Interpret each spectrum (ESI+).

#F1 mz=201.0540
103.0541	1
115.0542	32	C9H7+
116.0575	2
117.0698	2	C9H9+
143.0491	30	C10H7O+
144.0523	1
145.0646	1
159.0440	6	C10H7O2+
161.0597	1
171.0440	21	C11H7O2+
172.0476	1
173.0597	8	C11H9O2+
174.0631	1
189.0546	1
201.0545	100	C12H9O3+ (precursor)
ID: The ion is C12H9O3+. Class: Benzodioxoles. It comes off at 319 s.

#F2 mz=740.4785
57.0704	31	C4H9+
87.0441	46	C4H7O2+
89.0598	100	C4H9O2+
121.0649	24	C8H9O+
131.0700	16	C6H11O3+
133.0859	53	C6H13O3+
147.0805	5	C10H11O+
175.0965	6	C8H15O4+
177.1120	19	C8H17O4+
177.1275	29	C12H17O+
221.1539	37	C14H21O2+
265.1797	5	C16H25O3+
341.9641	4
442.1169	38
ID: Ion C36H70NO14+, likely [M+NH4]+ of C36H66O14; structure open. Class: Benzene and substituted derivatives. It comes off at 323 s.
Possible structures for C36H66O14 [M+NH4]+ (probability): CC(C)(C)c1ccc(OCCOCCOCCOCCOCCOCCOCCOCCOCCOCCOCCOCCOCCO)cc1 (in silico) (16%) | CCCCc1ccc(OCCOCCOCCOCCOCCOCCOCCOCCOCCOCCOCCOCCOCCO)cc1 (7%) | something else (77%)

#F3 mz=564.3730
57.0703	34	C4H9+
87.0441	16	C4H7O2+
89.0597	100	C4H9O2+
121.0647	29	C8H9O+
131.0704	7	C6H11O3+
133.0859	63	C6H13O3+
147.0804	17	C10H11O+
149.0961	5	C10H13O+
159.1172	3
165.0910	12	C10H13O2+
167.1064	4	C10H15O2+
175.0965	3
177.1122	19	C8H17O4+
177.1276	34	C12H17O+
191.1066	3
203.1431	4
211.1330	3
221.1540	43	C14H21O2+
247.1693	3
265.1799	8	C16H25O3+
447.3447	4
547.3468	5	C28H51O10+
ID: Ion C28H54NO10+, likely [M+NH4]+ of C28H50O10; structure open. Class: Benzene and substituted derivatives. It comes off at 319 s.
Possible structures for C28H50O10 [M+NH4]+ (probability): CC(C)(C)c1ccc(OCCOCCOCCOCCOCCOCCOCCOCCOCCO)cc1 (in silico) (14%) | something else (86%)

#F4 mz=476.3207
57.0703	36	C4H9+
87.0440	12	C4H7O2+
89.0597	100	C4H9O2+
121.0648	42	C8H9O+
133.0859	77	C6H13O3+
147.0807	15	C10H11O+
149.0960	6	C10H13O+
159.1171	5	C12H15+
165.0910	28	C10H13O2+
167.1068	5	C10H15O2+
177.1122	18	C8H17O4+
177.1275	39	C12H17O+
191.1069	3
203.1427	3
209.1177	3
221.1541	50	C14H21O2+
222.1581	5
265.1797	18
403.2309	6	C20H35O8+
435.2487	5
447.3486	3
459.2950	24	C24H43O8+
ID: Ion C24H46NO8+, likely [M+NH4]+ of C24H42O8; structure open. It comes off at 317 s.
Possible structures for C24H42O8 [M+NH4]+ (probability): CC(C)(C)c1ccc(OCCOCCOCCOCCOCCOCCOCCO)cc1 (in silico) (12%) | CCC(C)c1ccc(OCCOCCOCCOCCOCCOCCOCCO)cc1 (in silico) (3%) | something else (85%)

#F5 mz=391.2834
81.0700	7	C6H9+
95.0854	8	C7H11+
107.0854	8	C8H11+
109.1012	7	C8H13+
145.1011	50	C11H13+
147.1168	10	C11H15+
149.1325	19	C11H17+
159.1168	7	C12H15+
161.1325	7	C12H17+
199.1480	11	C15H19+
201.1637	10	C15H21+
213.1638	9	C16H21+
215.1794	13	C16H23+
227.1791	6	C17H23+
245.1534	6	C16H21O2+
309.2569	100	C23H33+
310.2602	16
319.2415	8	C24H31+
337.2522	24	C24H33O+
355.2632	61	C24H35O2+
356.2667	9
373.2737	26	C24H37O3+
ID: Putatively 12-Ketolithocholic acid (C24H38O4, [M+H]+): CC(CCC(=O)O)C1CCC2C3CCC4CC(O)CCC4(C)C3CC(=O)C12C. Belongs to Steroids and steroid derivatives. It comes off at 325 s.

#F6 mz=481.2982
69.0701	34	C5H9+
81.0700	58	C6H9+
93.0699	25	C7H9+
95.0853	54	C7H11+
107.0855	35	C8H11+
109.1009	43	C8H13+
119.0856	32	C9H11+
121.1013	34	C9H13+
133.1009	29	C10H13+
135.1170	34	C10H15+
145.1012	37	C11H13+
147.1166	47	C11H15+
159.1171	36	C12H15+
161.1325	29	C12H17+
201.1641	28	C15H21+
213.1636	29	C16H21+
215.1795	38	C16H23+
255.2101	26	C19H27+
365.3220	44	C24H45S+
383.3308	66	C27H43O+
401.3416	90	C27H45O2+
463.2877	100	C27H43O4S+
ID: Ion C27H45O5S+, likely [M+H-2H2O]+ of C27H48O7S; structure open. Class: Steroids and steroid derivatives. It comes off at 310 s.
Possible structures for C27H48O7S [M+H-2H2O]+ (probability): CC(CCCC(C)C1CCC2C3C(O)CC4CC(O)CCC4(C)C3CC(O)C12C)COS(=O)(=O)O (in silico) (10%) | something else (90%)

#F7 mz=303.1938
55.0547	11	C4H7+
81.0700	13	C6H9+
95.0855	12	C7H11+
97.1010	16	C7H13+
109.1013	19	C8H13+
119.0857	31	C9H11+
133.1011	11	C10H13+
135.0804	18	C9H11O+
147.0805	100	C10H11O+
149.0959	43	C10H13O+
159.0803	16	C11H11O+
161.0962	47	C11H13O+
165.0915	14	C10H13O2+
165.1635	17	C12H21+
173.0962	13	C12H13O+
175.1116	28	C12H15O+
187.1118	43	C13H15O+
189.1270	18	C13H17O+
189.1636	12	C14H21+
257.1903	12	C18H25O+
285.1849	37	C19H25O2+
303.1949	69	C19H27O3+ (precursor)
ID: The ion is C19H27O3+. It comes off at 313 s.

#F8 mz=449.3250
81.0700	8	C6H9+
95.0854	9	C7H11+
97.1011	23	C7H13+
107.0853	10	C8H11+
109.1013	15	C8H13+
119.0855	9	C9H11+
143.0857	7	C11H11+
143.1069	8	C8H15O2+
145.1009	13	C11H13+
147.1169	8	C11H15+
157.1014	12	C12H13+
159.1169	10	C12H15+
161.1323	7	C12H17+
197.1324	9	C15H17+
213.1636	22	C16H21+
231.1738	7	C16H23O+
253.1955	10
395.2942	35	C27H39O2+
413.3050	100	C27H41O3+
414.3087	14
430.3024	8
431.3136	12	C27H43O4+
ID: The ion is C27H45O5+. Class: Steroids and steroid derivatives. It comes off at 316 s.

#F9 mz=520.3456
57.0703	31	C4H9+
87.0440	14	C4H7O2+
89.0597	100	C4H9O2+
90.0629	3
121.0647	31	C8H9O+
131.0700	5	C6H11O3+
133.0859	67	C6H13O3+
147.0804	16	C10H11O+
149.0964	5	C10H13O+
159.1170	3
165.0911	16	C10H13O2+
167.1069	5	C10H15O2+
177.1120	18	C8H17O4+
177.1274	36	C12H17O+
191.1063	4
203.1431	4
209.1171	3
221.1540	47	C14H21O2+
222.1571	3
265.1794	9	C16H25O3+
447.3474	3
503.3206	14	C26H47O9+
ID: Ion C26H50NO9+, likely [M+NH4]+ of C26H46O9; structure open. It comes off at 318 s.

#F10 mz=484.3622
95.0856	4	C7H11+
101.0599	4
105.0699	3	C8H9+
107.0857	4	C8H11+
113.0958	3	C7H13O+
121.1012	3	C9H13+
133.1012	3	C10H13+
145.1012	6	C11H13+
147.1169	3	C11H15+
159.1165	8	C12H15+
199.1473	3	C15H19+
213.1643	6	C16H21+
227.1796	5	C17H23+
241.1945	5	C18H25+
253.1953	3	C19H25+
255.2113	4	C19H27+
367.3001	8
413.3051	100	C27H41O3+
414.3078	15
431.3156	36	C27H43O4+
432.3186	6
484.3628	4	C27H50NO6+ (precursor)
ID: Level 3: related to the [M+NH4]+ ion of trihydroxycholestanoic acid, CC(CCCC(C)C1CCC2C3C(O)CC4CC(O)CCC4(C)C3CC(O)C12C)C(=O)O, with +O (+15.9949 Da). 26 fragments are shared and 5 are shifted. So [M+NH4]+ of C27H46O6. Most simply an extra oxygen (hydroxylated or oxidized form), position undetermined. Treat the relationship as a lead only. It comes off at 317 s.

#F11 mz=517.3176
81.0700	16	C6H9+
95.0856	23	C7H11+
107.0855	14	C8H11+
109.1011	15	C8H13+
133.1013	7	C10H13+
135.1169	12	C10H15+
145.1012	12	C11H13+
147.1167	12	C11H15+
159.1171	18	C12H15+
161.1328	13	C12H17+
213.1642	13	C16H21+
215.1797	12	C16H23+
227.1790	7	C17H23+
241.1949	11	C18H25+
255.2105	14	C19H27+
365.3203	31
383.3304	38
401.3421	44
463.2881	100	C27H43O4S+
464.2902	21
465.2525	12
481.2994	15	C27H45O5S+
ID: Ion C27H49O7S+, likely [M+H]+ of C27H48O7S; structure open. Class: Steroids and steroid derivatives. It comes off at 311 s.
Possible structures for C27H48O7S [M+H]+ (probability): CC(CCCC(C)C1CCC2C3C(O)CC4CC(O)CCC4(C)C3CC(O)C12C)COS(=O)(=O)O (in silico) (13%) | something else (87%)

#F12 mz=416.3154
81.0699	12	C6H9+
93.0698	6	C7H9+
95.0855	12	C7H11+
107.0854	11	C8H11+
109.1011	12	C8H13+
119.0855	6	C9H11+
121.1011	16	C9H13+
133.1011	9	C10H13+
135.1167	35	C10H15+
147.1167	19	C11H15+
149.1324	12	C11H17+
161.1324	20	C12H17+
175.1481	11	C13H19+
201.1636	7	C15H21+
215.1795	8	C16H23+
221.1537	8	C14H21O2+
247.1690	8	C16H23O2+
261.1845	6	C17H25O2+
321.2572	8	C24H33+
339.2682	17	C24H35O+
357.2788	100	C24H37O2+
358.2822	13
ID: The ion is C26H42NO3+. Class: Steroids and steroid derivatives. It comes off at 323 s.

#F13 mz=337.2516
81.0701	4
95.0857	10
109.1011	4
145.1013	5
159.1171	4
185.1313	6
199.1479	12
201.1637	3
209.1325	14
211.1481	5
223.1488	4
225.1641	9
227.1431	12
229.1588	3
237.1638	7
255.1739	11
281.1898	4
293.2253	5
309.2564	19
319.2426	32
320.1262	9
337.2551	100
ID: Not annotated. It comes off at 327 s.

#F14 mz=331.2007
69.0701	2
84.0807	2
86.0963	3
112.0756	5	C6H10NO+
135.0440	8	C8H7O2+
149.0596	3
171.0444	2
173.0600	2
201.0545	62	C12H9O3+
202.0577	4
286.1431	100	C17H20NO3+
287.1466	10
ID: Ion C19H27N2O3+, likely [M+H]+ of C19H26N2O3; structure open. Class: Benzodioxoles. It comes off at 322 s.

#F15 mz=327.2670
81.0700	10	C6H9+
95.0851	6	C7H11+
98.9841	30
105.0700	7	C8H9+
107.0856	9	C8H11+
109.1012	6	C8H13+
112.0756	13
119.0852	6	C9H11+
121.1010	6	C9H13+
133.1012	6	C10H13+
145.1011	7	C11H13+
147.1168	23	C11H15+
149.1325	15	C11H17+
159.1169	7	C12H15+
161.1325	50	C12H17+
163.1484	7	C12H19+
199.1479	6	C15H19+
201.1635	18	C15H21+
213.1633	7	C16H21+
215.1795	18	C16H23+
309.2574	42	C23H33+
327.2680	100	C23H35O+ (precursor)
ID: The ion is C23H35O+. It comes off at 316 s.

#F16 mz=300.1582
55.0547	3
70.0654	4	C4H8N+
72.0810	25	C4H10N+
84.0809	2
98.0600	43	C5H8NO+
99.0633	2
103.0542	11	C8H7+
112.0757	4
124.0757	9	C7H10NO+
126.0913	2
131.0491	100	C9H7O+
132.0525	5
135.0439	9	C8H7O2+
139.0991	6
152.1067	2
161.0597	63	C10H9O2+
162.0631	4
178.1226	4
187.0752	8	C12H11O2+
201.0909	12	C13H13O2+
229.0861	5	C14H13O3+
300.1587	65	C18H22NO3+ (precursor)
ID: Ion C18H22NO3+, likely [M+H]+ of C18H21NO3; structure open. Class: Benzodioxoles. It comes off at 323 s.

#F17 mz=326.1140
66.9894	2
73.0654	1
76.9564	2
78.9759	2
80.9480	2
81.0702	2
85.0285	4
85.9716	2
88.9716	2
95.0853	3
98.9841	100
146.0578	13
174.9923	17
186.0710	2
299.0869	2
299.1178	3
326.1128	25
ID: Not annotated. It comes off at 313 s.

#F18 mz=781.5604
57.0703	7	C4H9+
87.0440	5	C4H7O2+
89.0597	19
133.0859	10
145.1012	27	C11H13+
147.1168	5	C11H15+
149.1326	11	C11H17+
199.1480	6	C15H19+
201.1637	7	C15H21+
213.1633	4	C16H21+
215.1795	9	C16H23+
245.1535	6	C16H21O2+
259.2051	6	C18H27O+
309.2569	100	C23H33+
310.2603	9
319.2414	7	C24H31+
337.2522	25	C24H33O+
355.2632	79	C24H35O2+
356.2665	8
373.2737	96	C24H37O3+
374.2770	9
391.2842	32	C24H39O4+
ID: The ion is C48H77O8+. Class: Steroids and steroid derivatives. It comes off at 326 s.

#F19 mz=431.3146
95.0854	20	C7H11+
97.1012	14	C7H13+
107.0855	14	C8H11+
109.1011	15	C8H13+
119.0855	26	C9H11+
133.0647	20	C9H9O+
143.0856	16	C11H11+
145.1011	28	C11H13+
159.1168	15	C12H15+
169.1011	16	C13H13+
225.1637	18	C17H21+
235.1693	20	C15H23O2+
251.1790	20
253.1947	14	C19H25+
269.1897	19	C19H25O+
287.2001	23	C19H27O2+
295.2047	14
313.2156	21	C21H29O2+
377.2845	33	C27H37O+
395.2947	100	C27H39O2+
396.2978	15
413.3061	47	C27H41O3+
ID: The ion is C27H43O4+. Class: Steroids and steroid derivatives. It comes off at 329 s.

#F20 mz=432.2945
57.0703	31	C4H9+
81.0700	10	C6H9+
89.0597	100	C4H9O2+
93.0698	10	C7H9+
95.0854	11	C7H11+
121.0647	43	C8H9O+
121.1012	10	C9H13+
133.0647	20	C9H9O+
133.0859	66	C6H13O3+
145.1010	14	C11H13+
147.0804	18	C10H11O+
159.1167	15	C12H15+
165.0911	27	C10H13O2+
177.1118	16	C8H17O4+
177.1273	37	C12H17O+
213.1635	10	C16H21+
221.1538	51	C14H21O2+
359.2062	17	C18H31O7+
373.2737	11
413.3051	58
414.3082	34
415.2682	39	C22H39O7+
ID: Ion C22H42NO7+, likely [M+NH4]+ of C22H38O7; structure open. It comes off at 315 s.
Possible structures for C22H38O7 [M+NH4]+ (probability): CC(C)(C)c1ccc(OCCOCCOCCOCCOCCOCCO)cc1 (in silico) (20%) | something else (80%)

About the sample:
Source: Homo sapiens
Mass spectrometer: Q Exactive
Study design: Human stool samples were stored either dry or in buffer to optimise fecal metabolomics sample handling. Paired samples from the same specimens were compared between the two storage conditions, alongside blanks, washes and standard mixes.
This injection: treatment: stored in buffer; method: C18 RP UHPLC positive, Q Exactive; material: stool
Data set: Neurogerm Core buffer-stored samples.
Repository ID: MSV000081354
